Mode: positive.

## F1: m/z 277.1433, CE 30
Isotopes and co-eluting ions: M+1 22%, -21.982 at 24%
55.0542 11 C4H7+
123.0805 2
149.0231 100 C8H5O3+
277.1430 4 C16H21O4+ (precursor)
Annotation: The ion is C16H21O4+. tR 1.1 min.

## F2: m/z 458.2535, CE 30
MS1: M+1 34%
69.0334 4
85.0282 1
107.0851 2
111.0437 2
119.0853 100 C9H11+
120.0886 3
129.0543 5 C6H9O3+
133.0648 2
135.0802 32 C9H11O+
147.0650 4
281.1383 3
415.2117 2
Annotation: The ion is best explained as C26H36NO6+. tR 1.2 min.

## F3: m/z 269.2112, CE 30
69.0700 92 C5H9+
83.0854 44 C6H11+
97.0645 74 C6H9O+
109.1003 42 C8H13+
111.0802 41 C7H11O+
127.1116 97 C8H15O+
155.1066 100 C9H15O2+
173.1168 64 C9H17O3+
193.1772 71
221.8729 32
251.2195 72
Annotation: The ion is C16H29O3+. tR 1.2 min.

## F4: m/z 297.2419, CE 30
107.0857 14 C8H11+
109.1012 15 C8H13+
113.0958 11 C7H13O+
123.1165 16 C9H15+
133.0645 100 C9H9O+
149.1330 10 C11H17+
214.1767 9
216.1234 31
279.2316 23 C18H31O2+
Annotation: The ion is C18H33O3+. tR 1.1 min.

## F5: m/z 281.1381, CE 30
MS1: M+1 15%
55.0542 1
57.0334 12 C3H5O+
61.0283 7 C2H5O2+
69.0334 23 C4H5O+
71.0487 1
73.0281 2
81.0333 3
83.0491 9 C5H7O+
85.0282 10 C4H5O2+
87.0438 2
91.0388 10 C3H7O3+
99.0435 2
101.0594 1
103.0387 2
107.0853 23 C8H11+
111.0438 11 C6H7O2+
113.0593 1
119.0851 7 C9H11+
129.0545 12 C6H9O3+
135.0802 100 C9H11O+
147.0653 7 C6H11O4+
152.9055 1
Annotation: The ion is C15H21O5+. tR 1.2 min.
Candidates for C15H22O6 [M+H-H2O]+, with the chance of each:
- Cc1ccc(C2OC(CO)C(O)C(C(O)CO)O2)cc1C 27%
- Cc1ccc(C2OCC(O)C(C(O)C(O)CO)O2)cc1C 9%
- Cc1ccc(C2OCC(O)C(C(O)C(O)CO)O2)c(C)c1 7%
- something else 57%

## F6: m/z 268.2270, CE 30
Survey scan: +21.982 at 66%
83.0855 10 C6H11+
155.1066 10 C9H15O2+
192.1746 100 C13H22N+
250.1854 14
250.2160 83 C16H28NO+
268.2281 25 C16H30NO2+ (precursor)
Annotation: The ion is C16H30NO2+. tR 1.2 min.

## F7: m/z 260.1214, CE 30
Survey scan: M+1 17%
96.0806 1
144.0809 1
145.0885 2
170.0837 2
185.1073 2
189.0478 6 C10H9N2S+
203.0636 100 C11H11N2S+
204.0706 8
205.0793 1
260.1213 17 C14H18N3S+ (precursor)
Annotation: C14H18N3S+ fits the precursor and fragments; [M+H]+ of C14H17N3S. Structure not assigned. tR 1.2 min.

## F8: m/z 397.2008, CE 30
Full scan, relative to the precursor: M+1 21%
69.0333 2
111.0436 2
119.0853 100 C9H11+
120.0887 2
133.0646 2
135.0801 2
151.0755 1
171.1167 2
199.1115 3
397.2012 2 C24H29O5+ (precursor)
Annotation: The ion is C24H29O5+. tR 1.1 min.

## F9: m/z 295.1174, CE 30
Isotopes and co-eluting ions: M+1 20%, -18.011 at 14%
55.0544 2
57.0699 3
95.0855 2
97.0281 4 C5H5O2+
99.0434 3
127.0385 3
133.0646 45 C9H9O+
149.0232 100 C8H5O3+
149.1320 2
277.2157 3
295.1192 3 C15H19O6+ (precursor)
Annotation: Ion formula probably C15H19O6+. tR 1.1 min.

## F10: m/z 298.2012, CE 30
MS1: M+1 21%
84.0807 2
102.0910 2
159.0652 7 C7H11O4+
216.1227 100 C10H18NO4+
217.1259 2
298.2016 6 C16H28NO4+ (precursor)
Annotation: The ion is C16H28NO4+. tR 1.2 min.

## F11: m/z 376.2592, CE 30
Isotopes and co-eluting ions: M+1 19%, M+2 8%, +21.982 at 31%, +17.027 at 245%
57.0696 1 C4H9+
71.0702 1
77.0917 1
113.0591 1 C6H9O2+
209.1279 1 C11H17N2O2+
292.2013 2 C16H26N3O2+
293.1854 3 C16H25N2O3+
302.1854 4 C17H24N3O2+
358.2452 1
376.2593 100 C21H34N3O3+ (precursor)
Annotation: The ion is C21H34N3O3+. tR 1.0 min.

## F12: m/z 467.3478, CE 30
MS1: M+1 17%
55.0179 11 C3H3O+
81.0698 8 C6H9+
82.0023 3
87.9897 3
102.0912 38 C5H12NO+
127.8520 3
166.1587 9 C11H20N+
181.8772 3
202.1077 11 C9H16NO4+
225.1120 17 C12H17O4+
225.8050 4
253.0929 3
253.1272 5
324.2184 6
385.2695 100 C20H37N2O5+
386.2778 8
467.3463 35 C26H47N2O5+ (precursor)
Annotation: Ion formula probably C26H47N2O5+. Another ion of the same compound would help confirm this. tR 1.1 min.

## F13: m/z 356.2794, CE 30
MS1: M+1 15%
60.0807 13 C3H10N+
67.0987 2
85.0282 66 C4H5O2+
88.1119 3 C5H14N+
93.0694 2
95.0851 2
97.1001 2
103.0382 2
111.1166 2
121.1019 3 C9H13+
144.1020 2
157.0494 14 C7H9O4+
177.1637 7 C13H21+
195.1747 8 C13H23O+
216.1218 4 C10H18NO4+
297.2064 7 C17H29O4+
308.7597 2
356.2796 100 C20H38NO4+ (precursor)
Annotation: Lipid: CAR 13:1 (C20H37NO4, [M+H]+). tR 1.2 min.

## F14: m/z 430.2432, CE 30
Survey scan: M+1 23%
81.0699 2
84.0806 1
102.0909 2
115.0388 5 C5H7O3+
123.1166 22 C9H15+
133.0494 1
159.0648 7 C7H11O4+
176.0916 5 C7H14NO4+
216.1228 100 C10H18NO4+
217.1262 2
242.1384 4 C12H20NO4+
298.2016 2
430.2435 26 C21H36NO8+ (precursor)
Annotation: The ion is C21H36NO8+. Class: Carboxylic acids and derivatives. tR 1.1 min.

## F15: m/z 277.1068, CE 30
55.0542 13 C4H7+
99.1084 2
109.0641 2
133.0648 3
149.0230 100 C8H5O3+
203.0691 3
269.7667 2
Annotation: The ion is C15H17O5+. Class: Benzene and substituted derivatives. tR 1.1 min.

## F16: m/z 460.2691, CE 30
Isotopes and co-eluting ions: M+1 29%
69.0334 2
107.0852 1
111.0436 1
119.0853 100 C9H11+
120.0886 2
129.0544 4 C6H9O3+
133.0647 2
135.0802 30 C9H11O+
147.0651 4
281.1378 5 C15H21O5+
415.2104 4 C24H31O6+
Annotation: The ion is best explained as C26H38NO6+. tR 1.2 min.

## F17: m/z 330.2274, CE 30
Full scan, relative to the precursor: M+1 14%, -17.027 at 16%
68.9219 8
69.0699 31 C5H9+
83.0858 12 C6H11+
85.0284 30 C4H5O2+
88.0755 66 C4H10NO+
88.1119 9 C5H14N+
125.1327 15 C9H17+
145.0497 9 C6H9O4+
188.0912 17 C8H14NO4+
206.1027 76 C8H16NO5+
271.1910 11
319.7289 8
330.2274 100 C17H32NO5+ (precursor)
Annotation: The ion is C17H32NO5+. tR 1.0 min.

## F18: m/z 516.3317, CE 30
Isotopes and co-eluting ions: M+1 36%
60.0807 1
88.1118 1
100.1121 1
102.0910 1
102.1275 100 C6H16N+
103.1311 1
119.0856 2
Annotation: Level 4: C30H46NO6+. tR 1.1 min.

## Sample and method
MS platform: Thermo Orbitrap ID-X Tribrid
Run type: pooled QC
Method: positive mode lipidomics, C18
Run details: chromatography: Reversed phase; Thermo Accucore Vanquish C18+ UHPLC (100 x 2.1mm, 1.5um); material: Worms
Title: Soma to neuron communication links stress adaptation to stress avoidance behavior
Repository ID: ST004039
